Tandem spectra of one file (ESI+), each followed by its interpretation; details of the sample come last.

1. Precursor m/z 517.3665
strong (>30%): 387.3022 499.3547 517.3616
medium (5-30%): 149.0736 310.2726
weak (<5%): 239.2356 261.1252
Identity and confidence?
Ion C27H53N2O5S+, likely [M+H]+ of C27H52N2O5S; structure open. Likely class: Fatty Acyls. (p = 0.95). Observed at 188 s.
Peaks:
  m/z 517.3616 precursor
  m/z 499.3547 C27H51N2O4S+ (H2O lost)
  m/z 310.2726 C19H36NO2+
  m/z 239.2356 C16H31O+
  m/z 149.0736 C5H13N2OS+
Possible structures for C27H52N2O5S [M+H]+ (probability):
  CCCCCCCCCCCCCCCC(=O)SCCNC(=O)CCNC(=O)C(O)C(C)(C)CO (in silico): 0.17
  something else: 0.83

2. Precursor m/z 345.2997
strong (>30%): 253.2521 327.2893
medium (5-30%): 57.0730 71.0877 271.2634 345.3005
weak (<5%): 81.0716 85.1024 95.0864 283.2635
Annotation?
Composition C20H41O4+; not identified further. Likely class: Glycerolipids. (p = 1.00). Observed at 189 s.
Peaks:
  m/z 345.3005 precursor
  m/z 327.2893 C20H39O3+ (H2O lost)
  m/z 283.2635 C18H35O2+ (C2H6O2 lost)
  m/z 271.2634 C17H35O2+ (C3H6O2 lost)
  m/z 253.2521 C17H33O+ (C3H8O3 lost)
  m/z 95.0864 C7H11+

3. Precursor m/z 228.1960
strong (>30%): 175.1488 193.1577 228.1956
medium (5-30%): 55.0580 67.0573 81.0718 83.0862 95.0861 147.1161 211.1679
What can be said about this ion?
Composition C13H26NO2+; not identified further. Likely class: Fatty Acyls. (p = 1.00). Observed at 199 s.
Peaks:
  m/z 228.1956 precursor
  m/z 193.1577 C13H21O+ (H2O + NH3 lost)
  m/z 175.1488 C13H19+ (2 H2O + NH3 lost)
  m/z 147.1161 C11H15+ (C2H11NO2 lost)
  m/z 95.0861 C7H11+
  m/z 83.0862 C6H11+

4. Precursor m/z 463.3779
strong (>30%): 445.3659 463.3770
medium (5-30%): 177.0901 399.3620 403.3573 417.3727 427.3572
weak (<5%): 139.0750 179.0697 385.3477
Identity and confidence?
Ion C29H51O4+, likely [M+H]+ of C29H50O4; structure open. (p = 0.87). Observed at 206 s.
Peaks:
  m/z 463.3770 precursor
  m/z 445.3659 C29H49O3+ (H2O lost)
  m/z 427.3572 C29H47O2+ (2 H2O lost)
  m/z 417.3727 C28H49O2+ (CH2O2 lost)
  m/z 403.3573 C27H47O2+ (C2H4O2 lost)
  m/z 399.3620 C28H47O+ (CH2O2 + H2O lost)
  m/z 385.3477 C27H45O+ (C2H6O3 lost)
  m/z 177.0901 C11H13O2+
  m/z 139.0750 C8H11O2+
Possible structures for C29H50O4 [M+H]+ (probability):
  CC1=C(C)C(=O)C2(CCC(C)(O)CCCC(C)CCCC(C)CCCC(C)C)OC2(C)C1=O: 0.12
  Alpha-Tocospiro A, CC(=O)C1(O)C(C)=C(C)C(=O)C12CCC(C)(CCCC(C)CCCC(C)CCCC(C)C)O2: 0.11
  CC1=C(CCC(C)(O)CCCC(C)CCCC(C)CCCC(C)C)C(=O)C2(C)OC2(C)C1=O: 0.11
  CC(=O)C12OC(C)(CCCC(C)CCCC(C)CCCC(C)C)CCC1(O)C(=O)C(C)=C2C: 0.05
  CC1=C2CCC(C)(CCCC(C)CCCC(C)CCCC(C)C)OC23OC3(C)C(C)(O)C1=O: 0.03
  something else: 0.58

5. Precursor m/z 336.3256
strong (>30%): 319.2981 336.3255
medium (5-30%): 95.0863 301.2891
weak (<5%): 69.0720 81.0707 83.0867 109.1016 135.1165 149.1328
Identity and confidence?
Composition C22H42NO+; not identified further. (p = 0.99). Observed at 230 s.
Peaks:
  m/z 336.3255 precursor
  m/z 319.2981 C22H39O+ (NH3 lost)
  m/z 301.2891 C22H37+ (H2O + NH3 lost)
  m/z 149.1328 C11H17+
  m/z 135.1165 C10H15+
  m/z 109.1016 C8H13+
  m/z 95.0863 C7H11+
  m/z 81.0707 C6H9+

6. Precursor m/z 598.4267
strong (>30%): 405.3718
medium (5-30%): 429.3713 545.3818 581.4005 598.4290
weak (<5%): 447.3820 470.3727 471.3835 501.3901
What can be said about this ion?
Ion C33H60NO8+, likely [M+NH4]+ of C33H56O8; structure open. (p = 0.95). Observed at 234 s.
Peaks:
  m/z 598.4290 precursor
  m/z 545.3818 C33H53O6+ (2 H2O + NH3 lost)
  m/z 429.3713 C29H49O2+
  m/z 405.3718 C27H49O2+
Possible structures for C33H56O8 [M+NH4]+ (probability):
  CCCCCCCCCCCCCCCCCCCCCc1cc(O)cc(OC2OC(C(=O)O)C(O)C(O)C2O)c1 (in silico): 0.21
  something else: 0.79

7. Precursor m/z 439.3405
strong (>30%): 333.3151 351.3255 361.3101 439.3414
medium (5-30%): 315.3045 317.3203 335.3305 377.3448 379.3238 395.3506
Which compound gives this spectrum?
Composition C26H47O5+; not identified further. (p = 0.93). Observed at 240 s.
Peaks:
  m/z 439.3414 precursor
  m/z 395.3506 C25H47O3+ (CO2 lost)
  m/z 361.3101 C24H41O2+ (C2H6O3 lost)
  m/z 351.3255 C23H43O2+ (C3H4O3 lost)
  m/z 335.3305 C23H43O+
  m/z 333.3151 C23H41O+
  m/z 317.3203 C23H41+
  m/z 315.3045 C23H39+

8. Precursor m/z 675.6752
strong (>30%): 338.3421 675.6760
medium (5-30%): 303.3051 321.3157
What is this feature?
Composition C44H87N2O2+; not identified further. Likely class: Fatty Acyls. (p = 0.98). Observed at 270 s.
Peaks:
  m/z 675.6760 precursor
  m/z 338.3421 C22H44NO+
  m/z 321.3157 C22H41O+
  m/z 303.3051 C22H39+

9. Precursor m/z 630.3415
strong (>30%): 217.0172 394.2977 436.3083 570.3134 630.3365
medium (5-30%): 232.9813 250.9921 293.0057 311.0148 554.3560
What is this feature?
No annotation. Observed at 273 s.

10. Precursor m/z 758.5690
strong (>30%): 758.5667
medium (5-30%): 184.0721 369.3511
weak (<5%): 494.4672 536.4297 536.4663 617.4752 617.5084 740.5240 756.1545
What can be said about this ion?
PC 34:2, C42H80NO8P, [M+H]+; phosphatidylcholine by its class-specific fragments. Observed at 279 s.
Peaks:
  m/z 758.5667 precursor
  m/z 617.5084 C39H70O3P+
  m/z 536.4297 C32H58NO5+
  m/z 369.3511 C27H45+
  m/z 184.0721 C9H12O4+•

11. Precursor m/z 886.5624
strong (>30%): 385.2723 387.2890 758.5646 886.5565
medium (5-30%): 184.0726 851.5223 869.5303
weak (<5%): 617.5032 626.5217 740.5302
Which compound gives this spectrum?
Composition C50H81NO10P+; not identified further. Likely class: Glycerophospholipids. (p = 0.99). Observed at 279 s.
Peaks:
  m/z 886.5565 precursor
  m/z 869.5303 C50H78O10P+ (NH3 lost)
  m/z 851.5223 C50H76O9P+ (H2O + NH3 lost)
  m/z 387.2890 C25H39O3+
  m/z 184.0726 C5H15NO4P+

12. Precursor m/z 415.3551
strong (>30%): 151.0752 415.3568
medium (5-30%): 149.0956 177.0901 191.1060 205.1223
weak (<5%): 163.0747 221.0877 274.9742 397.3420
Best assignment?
Composition C28H47O2+; not identified further. (p = 0.99). Observed at 297 s.
Peaks:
  m/z 415.3568 precursor
  m/z 205.1223 C13H17O2+
  m/z 191.1060 C12H15O2+
  m/z 177.0901 C11H13O2+
  m/z 163.0747 C10H11O2+
  m/z 151.0752 C9H11O2+
  m/z 149.0956 C10H13O+

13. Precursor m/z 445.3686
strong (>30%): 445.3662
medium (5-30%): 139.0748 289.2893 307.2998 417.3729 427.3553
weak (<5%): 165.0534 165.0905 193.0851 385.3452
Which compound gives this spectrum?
Composition C29H49O3+; not identified further. (p = 0.98). Observed at 298 s.
Peaks:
  m/z 445.3662 precursor
  m/z 427.3553 C29H47O2+ (H2O lost)
  m/z 417.3729 C28H49O2+ (CO lost)
  m/z 385.3452 C27H45O+ (C2H4O2 lost)
  m/z 307.2998 C21H39O+
  m/z 289.2893 C21H37+
  m/z 193.0851 C11H13O3+
  m/z 165.0905 C10H13O2+
  m/z 139.0748 C8H11O2+

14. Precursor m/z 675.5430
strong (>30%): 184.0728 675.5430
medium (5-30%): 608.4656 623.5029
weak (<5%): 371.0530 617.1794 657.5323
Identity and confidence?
Lipid: SM 32:1;O2 (C37H75N2O6P, [M+H]+). Observed at 308 s.
Peaks:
  m/z 675.5430 precursor
  m/z 623.5029 C37H70NO4P+•
  m/z 184.0728 C5H15NO4P+

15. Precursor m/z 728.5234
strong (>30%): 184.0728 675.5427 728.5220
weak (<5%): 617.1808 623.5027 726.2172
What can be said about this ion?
phosphatidylcholine; PC 32:3; C40H74NO8P; [M+H]+. Observed at 309 s.
Peaks:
  m/z 728.5220 precursor
  m/z 623.5027 C34H72O7P+
  m/z 184.0728 C5H15NO4P+

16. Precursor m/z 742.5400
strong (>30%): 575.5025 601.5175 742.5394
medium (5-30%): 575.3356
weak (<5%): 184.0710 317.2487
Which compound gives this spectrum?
Fragments are those of a phosphatidylethanolamine. Mass fits PE 36:3, C41H76NO8P, as [M+H]+. Observed at 313 s.
Peaks:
  m/z 742.5394 precursor
  m/z 601.5175 C39H69O4+
  m/z 575.5025 C37H67O4+

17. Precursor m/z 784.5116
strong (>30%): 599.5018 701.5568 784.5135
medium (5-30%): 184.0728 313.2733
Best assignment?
phosphatidylserine; PS 36:4; C42H74NO10P; [M+H]+. Observed at 316 s.
Peaks:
  m/z 784.5135 precursor
  m/z 599.5018 C39H67O4+
  m/z 313.2733 C19H37O3+

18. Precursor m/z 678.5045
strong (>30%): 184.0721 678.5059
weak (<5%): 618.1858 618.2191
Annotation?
Composition C36H73NO8P+; not identified further. (p = 1.00). Observed at 317 s.
Peaks:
  m/z 678.5059 precursor
  m/z 184.0721 C9H12O4+•

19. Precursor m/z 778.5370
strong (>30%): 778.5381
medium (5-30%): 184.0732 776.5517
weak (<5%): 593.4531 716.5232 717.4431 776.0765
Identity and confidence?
Level 3: PC 36:6 | C44H76NO8P | [M+H]+. Observed at 318 s.
Peaks:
  m/z 778.5381 precursor
  m/z 184.0732 C5H15NO4P+

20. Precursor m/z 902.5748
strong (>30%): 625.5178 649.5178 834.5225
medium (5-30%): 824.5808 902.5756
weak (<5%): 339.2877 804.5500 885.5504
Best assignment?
Level 3: PI 38:5 | C47H81O13P | [M+NH4]+. Observed at 322 s.
Peaks:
  m/z 902.5756 precursor
  m/z 885.5504 C47H82O13P+ (NH3 lost)
  m/z 834.5225 C43H79O13P+•
  m/z 824.5808 C46H83NO9P+ (CH2O4 lost)
  m/z 649.5178 C36H74O7P+

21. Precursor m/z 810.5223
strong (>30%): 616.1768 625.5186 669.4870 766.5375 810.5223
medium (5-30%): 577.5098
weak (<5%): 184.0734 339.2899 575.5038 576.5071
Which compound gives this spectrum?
Fragments are those of a phosphatidylserine. Mass fits PS 38:5, C44H76NO10P, as [M+H]+. Observed at 324 s.
Peaks:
  m/z 810.5223 precursor
  m/z 766.5375 C43H77NO8P+ (CO2 lost)
  m/z 669.4870 C38H70O7P+
  m/z 575.5038 C37H67O4+
  m/z 339.2899 C21H39O3+

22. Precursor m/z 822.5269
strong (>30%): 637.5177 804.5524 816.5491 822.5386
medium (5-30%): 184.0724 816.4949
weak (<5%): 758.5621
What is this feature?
Fragments are those of a phosphatidylserine. Mass fits PS 39:6, C45H76NO10P, as [M+H]+. Observed at 331 s.

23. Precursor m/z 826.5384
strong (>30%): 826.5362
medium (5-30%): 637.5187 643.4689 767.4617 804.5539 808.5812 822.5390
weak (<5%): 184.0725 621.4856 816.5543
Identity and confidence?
Ion C46H78NNaO8P+, likely [M+Na]+ of C46H78NO8P; structure open. Likely class: Glycerophospholipids. (p = 0.91). Observed at 331 s.
Peaks:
  m/z 826.5362 precursor
  m/z 767.4617 C43H69NaO8P+ (C3H9N lost)

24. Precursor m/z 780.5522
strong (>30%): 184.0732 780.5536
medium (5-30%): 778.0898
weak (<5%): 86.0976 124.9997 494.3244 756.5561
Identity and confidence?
Lipid: PC 36:5 (C44H78NO8P, [M+H]+). Observed at 341 s.
Peaks:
  m/z 780.5536 precursor
  m/z 494.3244 C24H49NO7P+
  m/z 184.0732 C5H15NO4P+

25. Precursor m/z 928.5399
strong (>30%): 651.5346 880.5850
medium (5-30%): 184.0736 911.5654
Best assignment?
Unassigned. Observed at 347 s.

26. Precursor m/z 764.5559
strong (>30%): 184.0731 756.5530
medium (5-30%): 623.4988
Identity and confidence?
ether phosphatidylcholine; PC O-36:6; C44H78NO7P; [M+H]+. Observed at 351 s.
Peaks:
  m/z 184.0731 C5H15NO4P+

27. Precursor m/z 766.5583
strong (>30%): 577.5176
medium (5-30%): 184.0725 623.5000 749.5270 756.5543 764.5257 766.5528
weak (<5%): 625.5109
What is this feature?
PG 34:1, C40H77O10P, [M+NH4]+; phosphatidylglycerol (or its isomer BMP) by its class-specific fragments. Observed at 351 s.
Peaks:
  m/z 766.5528 precursor
  m/z 623.5000 C34H72O7P+
  m/z 577.5176 C37H69O4+

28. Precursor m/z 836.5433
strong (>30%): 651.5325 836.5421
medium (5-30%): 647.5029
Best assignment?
Fragments are those of a phosphatidylserine. Mass fits PS 40:6, C46H78NO10P, as [M+H]+. Observed at 351 s.

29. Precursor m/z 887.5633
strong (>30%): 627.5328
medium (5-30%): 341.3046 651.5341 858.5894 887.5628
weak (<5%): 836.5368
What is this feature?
Ion C47H84O13P+, likely [M+H]+ of C47H83O13P; structure open. Likely class: Glycerophospholipids. (p = 0.97). Observed at 352 s.
Peaks:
  m/z 887.5628 precursor
  m/z 627.5328 C41H71O4+
  m/z 341.3046 C21H41O3+

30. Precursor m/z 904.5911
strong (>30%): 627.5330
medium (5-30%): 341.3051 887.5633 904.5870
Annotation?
Ion C47H87NO13P+, likely [M+NH4]+ of C47H83O13P; structure open. Likely class: Glycerophospholipids. (p = 0.99). Observed at 352 s.
Peaks:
  m/z 904.5870 precursor
  m/z 887.5633 C47H84O13P+ (NH3 lost)
  m/z 627.5330 C41H71O4+
  m/z 341.3051 C21H41O3+

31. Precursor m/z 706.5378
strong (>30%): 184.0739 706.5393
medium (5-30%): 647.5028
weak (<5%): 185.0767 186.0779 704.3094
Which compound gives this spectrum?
Lipid: PC 30:0 (C38H76NO8P, [M+H]+). Sum composition; the individual chains are not resolved. Observed at 353 s.
Peaks:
  m/z 706.5393 precursor
  m/z 647.5028 C36H72O7P+ (C2H5NO lost)
  m/z 184.0739 C5H15NO4P+

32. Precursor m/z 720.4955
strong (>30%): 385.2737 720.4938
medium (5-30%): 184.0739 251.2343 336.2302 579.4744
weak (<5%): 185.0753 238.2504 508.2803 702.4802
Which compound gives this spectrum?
Composition C41H71NO7P+; not identified further. Likely class: Glycerophospholipids. (p = 0.99). Observed at 355 s.
Peaks:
  m/z 720.4938 precursor
  m/z 508.2803 C27H43NO6P+
  m/z 184.0739 C5H15NO4P+

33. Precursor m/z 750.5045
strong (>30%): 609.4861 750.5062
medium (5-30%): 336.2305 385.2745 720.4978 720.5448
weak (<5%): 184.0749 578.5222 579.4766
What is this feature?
Fragments are those of a phosphatidylethanolamine. Mass fits PE 37:6, C42H72NO8P, as [M+H]+. Observed at 355 s.
Peaks:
  m/z 750.5062 precursor
  m/z 720.4978 C41H71NO7P+ (CH2O lost)
  m/z 385.2745 C25H37O3+

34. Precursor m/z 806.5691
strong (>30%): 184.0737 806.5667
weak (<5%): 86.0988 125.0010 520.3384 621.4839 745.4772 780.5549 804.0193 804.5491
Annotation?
Fragments are those of a phosphatidylcholine. Mass fits PC 38:6, C46H80NO8P, as [M+H]+. Sum composition; the individual chains are not resolved. Observed at 356 s.
Peaks:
  m/z 806.5667 precursor
  m/z 184.0737 C5H15NO4P+

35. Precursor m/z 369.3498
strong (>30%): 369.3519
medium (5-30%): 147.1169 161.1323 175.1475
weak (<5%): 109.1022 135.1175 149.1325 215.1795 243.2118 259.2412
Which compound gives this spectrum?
Composition C27H45+; not identified further. (p = 1.00). Observed at 357 s.
Peaks:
  m/z 369.3519 precursor
  m/z 259.2412 C19H31+
  m/z 243.2118 C18H27+
  m/z 215.1795 C16H23+
  m/z 175.1475 C13H19+
  m/z 161.1323 C12H17+
  m/z 149.1325 C11H17+
  m/z 147.1169 C11H15+
  m/z 135.1175 C10H15+
  m/z 109.1022 C8H13+

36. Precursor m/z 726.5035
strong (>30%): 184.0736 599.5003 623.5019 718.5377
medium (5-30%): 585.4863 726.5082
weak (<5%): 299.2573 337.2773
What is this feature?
Composition C40H73NO8P+; not identified further. Likely class: Glycerophospholipids. (p = 0.96). Observed at 363 s.
Peaks:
  m/z 726.5082 precursor
  m/z 599.5003 C39H67O4+
  m/z 585.4863 C38H65O4+
  m/z 184.0736 C5H15NO4P+

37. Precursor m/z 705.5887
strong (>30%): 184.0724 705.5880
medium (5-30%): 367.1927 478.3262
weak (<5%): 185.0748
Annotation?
Fragments are those of a sphingomyelin. Mass fits SM 34:0;O2, C39H81N2O6P, as [M+H]+. Only the total of carbons and double bonds is known. Observed at 368 s.
Peaks:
  m/z 705.5880 precursor
  m/z 184.0724 C5H15NO4P+

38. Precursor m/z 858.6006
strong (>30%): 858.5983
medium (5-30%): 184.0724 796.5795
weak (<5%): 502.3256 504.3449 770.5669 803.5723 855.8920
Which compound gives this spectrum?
Lipid: PC 42:8 (C50H84NO8P, [M+H]+). Observed at 382 s.
Peaks:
  m/z 858.5983 precursor
  m/z 796.5795 C49H81O6P+•
  m/z 184.0724 C5H15NO4P+

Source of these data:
Source: Rattus norvegicus
Study design: Rats received bilateral rotator cuff tears of the supraspinatus muscle. Muscle lipidomes were profiled at 0, 10, 30 and 60 days after surgery to follow changes over time.
Preparation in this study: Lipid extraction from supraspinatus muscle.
Sample: material: supraspinatus muscle; setting: left shoulder; health: rotator cuff tear; time: 60 days after surgery
Title: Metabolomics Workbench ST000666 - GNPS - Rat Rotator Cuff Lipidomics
